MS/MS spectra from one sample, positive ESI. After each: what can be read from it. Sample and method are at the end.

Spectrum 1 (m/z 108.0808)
strong (>30%): 108.0808 [C7H10N+ (precursor)]
medium (5-30%): 41.0395 [C3H5+ (C4H5N lost)] 65.0392 [C5H5+ (C2H5N lost)] 67.0548 [C5H7+ (C2H3N lost)] 80.0490 [C5H6N+ (C2H4 lost)] 92.0492 [C6H6N+ (CH4 lost)] 93.0576 [C6H7N+•]
weak (<5%): 62.9998 66.0454 66.9832 79.0551 [C6H7+ (CH3N lost)] 81.0566
-> Putatively 2,6-Dimethylpyridine (C7H9N, [M+H]+): Cc1cccc(C)n1. (Organoheterocyclic compounds / Pyridines and derivatives).

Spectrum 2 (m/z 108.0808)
strong (>30%): 108.0801 [C7H10N+ (precursor)]
medium (5-30%): 41.0388 [C3H5+ (C4H5N lost)] 65.0380 [C5H5+ (C2H5N lost)] 67.0546 [C5H7+ (C2H3N lost)] 80.0498 [C5H6N+ (C2H4 lost)] 92.0497 [C6H6N+ (CH4 lost)]
weak (<5%): 42.0334 [C2H4N+ (C5H6 lost)] 53.0388 65.0264 65.0869 66.0481 68.0495 81.0458 81.0571 91.0532 93.0566 [C6H7N+•]
-> Putatively 2,6-Dimethylpyridine (C7H9N, [M+H]+): c1(C)cccc(C)n1. Class: Pyridines and derivatives.

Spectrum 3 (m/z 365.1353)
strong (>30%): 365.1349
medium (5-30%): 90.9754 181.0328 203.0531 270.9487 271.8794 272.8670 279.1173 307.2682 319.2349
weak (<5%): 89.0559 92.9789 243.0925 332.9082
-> Unassigned.

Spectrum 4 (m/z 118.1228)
strong (>30%): 44.0502 [C2H6N+ (C4H10O lost)] 45.0338 [C2H5O+ (C4H11N lost)] 72.0811 [C4H10N+ (C2H6O lost)] 100.1120 [C6H14N+ (H2O lost)]
medium (5-30%): 46.0655 [C2H8N+ (C4H8O lost)] 58.0653 [C3H8N+ (C3H8O lost)] 59.0735 74.0968 [C4H12N+ (C2H4O lost)] 118.1223 [C6H16NO+ (precursor)]
weak (<5%): 70.0645 [C4H8N+ (C2H8O lost)] 88.0758
-> Level 2: N,N-Diethylethanolamine | C6H15NO | [M+H]+ | CCN(CC)CCO. Compound class: Organic nitrogen compounds > Organonitrogen compounds.

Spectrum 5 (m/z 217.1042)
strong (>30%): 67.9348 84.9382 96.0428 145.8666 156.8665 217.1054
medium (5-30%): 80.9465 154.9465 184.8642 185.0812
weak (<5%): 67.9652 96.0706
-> No confident match or formula.

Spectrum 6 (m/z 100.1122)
strong (>30%): 44.0502 [C2H6N+ (C4H8 lost)] 55.0547 [C4H7+ (C2H7N lost)] 58.0292 72.0810 [C4H10N+ (C2H4 lost)]
medium (5-30%): 41.0388 [C3H5+ (C3H9N lost)] 56.0497 [C3H6N+ (C3H8 lost)] 58.0661 70.0662 71.9292 83.0855 [C6H11+ (NH3 lost)] 98.0611 100.1108 [C6H14N+ (precursor)]
weak (<5%): 43.0539 69.0327
-> Ion C6H14N+, likely [M+H]+ of C6H13N; structure open.
Structure candidates for C6H13N [M+H]+, most likely first: CC1CCCCN1, p=13%; Cyclohexylamine, NC1CCCCC1, p=6%; 2,5-dimethylpyrrolidine, CC1CCC(C)N1, p=3%; not listed, p=78%

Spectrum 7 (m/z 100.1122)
strong (>30%): 44.0499 [C2H6N+ (C4H8 lost)]
medium (5-30%): 41.0388 [C3H5+ (C3H9N lost)] 55.0549 [C4H7+ (C2H7N lost)] 58.0292 69.0321 71.9292 72.0808 [C4H10N+ (C2H4 lost)] 100.1126 [C6H14N+ (precursor)]
weak (<5%): 44.0142 56.0486 [C3H6N+ (C3H8 lost)] 70.0645 [C4H8N+ (C2H6 lost)] 72.9376 82.0636
-> Ion C6H14N+, likely [M+H]+ of C6H13N; structure open.
Structure candidates for C6H13N [M+H]+, most likely first: CC1CCCCN1, p=13%; Cyclohexylamine, NC1CCCCC1, p=6%; 2,5-dimethylpyrrolidine, CC1CCC(C)N1, p=3%; not listed, p=78%

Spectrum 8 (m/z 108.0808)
strong (>30%): 108.0803 [C7H10N+ (precursor)]
medium (5-30%): 41.0391 [C3H5+ (C4H5N lost)] 65.0390 [C5H5+ (C2H5N lost)] 67.0548 [C5H7+ (C2H3N lost)] 92.0493 [C6H6N+ (CH4 lost)] 93.0566 [C6H7N+•]
weak (<5%): 50.0153 53.0379 66.0445 80.0508 81.0573
-> C7H9N, seen as [M+H]+. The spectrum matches 2,6-Dimethylpyridine, Cc1cccc(C)n1 (MSI level 2). Class: Pyridines and derivatives.

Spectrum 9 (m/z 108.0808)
strong (>30%): 67.0550 [C5H7+ (C2H3N lost)] 108.0810 [C7H10N+ (precursor)]
medium (5-30%): 41.0388 [C3H5+ (C4H5N lost)] 65.0382 [C5H5+ (C2H5N lost)] 92.0484 [C6H6N+ (CH4 lost)]
weak (<5%): 42.0342 [C2H4N+ (C5H6 lost)] 53.0377 65.0640 66.0468 80.0503 [C5H6N+ (C2H4 lost)] 81.0707 93.0563 [C6H7N+•] 106.0631
-> C7H9N, seen as [M+H]+. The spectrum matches 2,6-Dimethylpyridine, Cc1cccc(C)n1 (MSI level 2). Belongs to Organoheterocyclic compounds > Pyridines and derivatives.

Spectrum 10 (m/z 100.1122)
strong (>30%): 44.0497 [C2H6N+ (C4H8 lost)] 55.0547 [C4H7+ (C2H7N lost)] 58.0294 69.0337 72.0809 [C4H10N+ (C2H4 lost)]
medium (5-30%): 41.0387 [C3H5+ (C3H9N lost)] 59.0488 67.9354 70.0654 [C4H8N+ (C2H6 lost)] 72.9372 100.1115 [C6H14N+ (precursor)]
weak (<5%): 42.0354 53.0386 [C4H5+ (C2H9N lost)] 55.9343 55.9448 56.0488 71.9295 81.9354 82.0649 98.0584
-> Ion C6H14N+, likely [M+H]+ of C6H13N; structure open.
Structure candidates for C6H13N [M+H]+, most likely first: CC1CCCCN1, p=13%; Cyclohexylamine, NC1CCCCC1, p=6%; 2,5-dimethylpyrrolidine, CC1CCC(C)N1, p=3%; not listed, p=78%

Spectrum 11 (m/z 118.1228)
strong (>30%): 44.0500 [C2H6N+ (C4H10O lost)] 45.0340 [C2H5O+ (C4H11N lost)] 72.0810 [C4H10N+ (C2H6O lost)] 100.1119 [C6H14N+ (H2O lost)]
medium (5-30%): 58.0654 [C3H8N+ (C3H8O lost)] 59.0733 74.0967 [C4H12N+ (C2H4O lost)] 118.1224 [C6H16NO+ (precursor)]
weak (<5%): 46.0651 [C2H8N+ (C4H8O lost)]
-> [M+H]+ of N,N-Diethylethanolamine (C6H15NO); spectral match. CCN(CC)CCO. Belongs to Organonitrogen compounds.

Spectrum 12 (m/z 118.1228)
strong (>30%): 44.0499 [C2H6N+ (C4H10O lost)] 45.0341 [C2H5O+ (C4H11N lost)] 72.0809 [C4H10N+ (C2H6O lost)] 74.0964 [C4H12N+ (C2H4O lost)] 100.1121 [C6H14N+ (H2O lost)]
medium (5-30%): 46.0651 [C2H8N+ (C4H8O lost)] 58.0649 [C3H8N+ (C3H8O lost)] 59.0727 118.1223 [C6H16NO+ (precursor)]
-> Neutral formula C6H15NO ([M+H]+); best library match N,N-Diethylethanolamine, SMILES CCN(CC)CCO. Belongs to Organic nitrogen compounds > Organonitrogen compounds.

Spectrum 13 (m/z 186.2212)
strong (>30%): 130.1585 [C8H20N+ (C4H8 lost)] 186.2210 [C12H28N+ (precursor)]
medium (5-30%): 41.0391 [C3H5+] 57.0701 [C4H9+] 74.0969 [C4H12N+]
weak (<5%): 86.0950 93.0576 128.1418 138.0995
-> The ion is C12H28N+. Class: Organonitrogen compounds.

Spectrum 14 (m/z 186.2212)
strong (>30%): 130.1585 [C8H20N+ from *N(CCCC)CCCC] 186.2213 [C12H28N+ (precursor)]
medium (5-30%): 41.0389 57.0700 [C4H9+ from *CCCC] 74.0973 [C4H12N+] 128.1426 [C8H18N+ from *N(CCCC)CCCC]
weak (<5%): 72.0806 [C4H10N+] 86.0954 [C5H12N+]
-> C12H27N, seen as [M+H]+. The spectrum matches Tributylamine, N(CCCC)(CCCC)CCCC (MSI level 2).

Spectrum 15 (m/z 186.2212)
strong (>30%): 57.0699 [C4H9+] 130.1580 [C8H20N+ (C4H8 lost)] 186.2211 [C12H28N+ (precursor)]
medium (5-30%): 41.0389 [C3H5+] 74.0964 [C4H12N+] 128.1438 [C8H18N+ (C4H10 lost)]
weak (<5%): 59.9303 72.0787 86.0962 [C5H12N+]
-> The ion is C12H28N+. Class: Organonitrogen compounds.

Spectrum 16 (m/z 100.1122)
strong (>30%): 44.0501 [C2H6N+ (C4H8 lost)] 58.0291 72.0809 [C4H10N+ (C2H4 lost)]
medium (5-30%): 41.0386 [C3H5+ (C3H9N lost)] 55.0542 [C4H7+ (C2H7N lost)] 69.0340 71.9304 72.9373 98.0595 100.1117 [C6H14N+ (precursor)]
weak (<5%): 55.9349 56.0489 80.0497 83.0853 [C6H11+ (NH3 lost)]
-> Ion C6H14N+, likely [M+H]+ of C6H13N; structure open.
Structure candidates for C6H13N [M+H]+, most likely first: CC1CCCCN1, p=13%; Cyclohexylamine, NC1CCCCC1, p=6%; 2,5-dimethylpyrrolidine, CC1CCC(C)N1, p=3%; not listed, p=78%

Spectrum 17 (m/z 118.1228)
strong (>30%): 44.0501 [C2H6N+ (C4H10O lost)] 45.0340 [C2H5O+ (C4H11N lost)] 72.0810 [C4H10N+ (C2H6O lost)] 74.0964 [C4H12N+ (C2H4O lost)] 100.1120 [C6H14N+ (H2O lost)]
medium (5-30%): 46.0654 [C2H8N+ (C4H8O lost)] 58.0657 [C3H8N+ (C3H8O lost)] 59.0734 118.1224 [C6H16NO+ (precursor)]
weak (<5%): 42.0341 67.9356 71.9293
-> Level 2: N,N-Diethylethanolamine | C6H15NO | [M+H]+ | CCN(CC)CCO. (Organonitrogen compounds).

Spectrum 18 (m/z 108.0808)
strong (>30%): 108.0800 [C7H10N+ (precursor)]
medium (5-30%): 41.0388 [C3H5+ (C4H5N lost)] 65.0390 [C5H5+ (C2H5N lost)] 67.0532 [C5H7+ (C2H3N lost)] 80.0500 [C5H6N+ (C2H4 lost)] 92.0495 [C6H6N+ (CH4 lost)] 93.0564 [C6H7N+•]
weak (<5%): 51.0225 52.0305 53.0381 66.0465 68.0490 79.0544 [C6H7+ (CH3N lost)] 91.0528 106.0659
-> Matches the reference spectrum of 2,6-Dimethylpyridine. Formula C7H9N, ion [M+H]+, structure Cc1cccc(C)n1. Compound class: Organoheterocyclic compounds / Pyridines and derivatives.

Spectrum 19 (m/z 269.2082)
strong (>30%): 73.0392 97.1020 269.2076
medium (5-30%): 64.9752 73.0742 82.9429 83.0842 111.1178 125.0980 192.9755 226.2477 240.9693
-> Not annotated.

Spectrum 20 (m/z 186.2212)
strong (>30%): 57.0701 [C4H9+ from *CCCC] 130.1587 [C8H20N+ from *N(CCCC)CCCC] 186.2213 [C12H28N+ (precursor)]
medium (5-30%): 41.0392 74.0960 [C4H12N+] 128.1420
weak (<5%): 72.0808 [C4H10N+]
-> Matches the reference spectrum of Tributylamine. Formula C12H27N, ion [M+H]+, structure CCCCN(CCCC)CCCC.

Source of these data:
Organism: Homo sapiens
Mass spectrometer: 6545 Q-TOF LC/MS
Project: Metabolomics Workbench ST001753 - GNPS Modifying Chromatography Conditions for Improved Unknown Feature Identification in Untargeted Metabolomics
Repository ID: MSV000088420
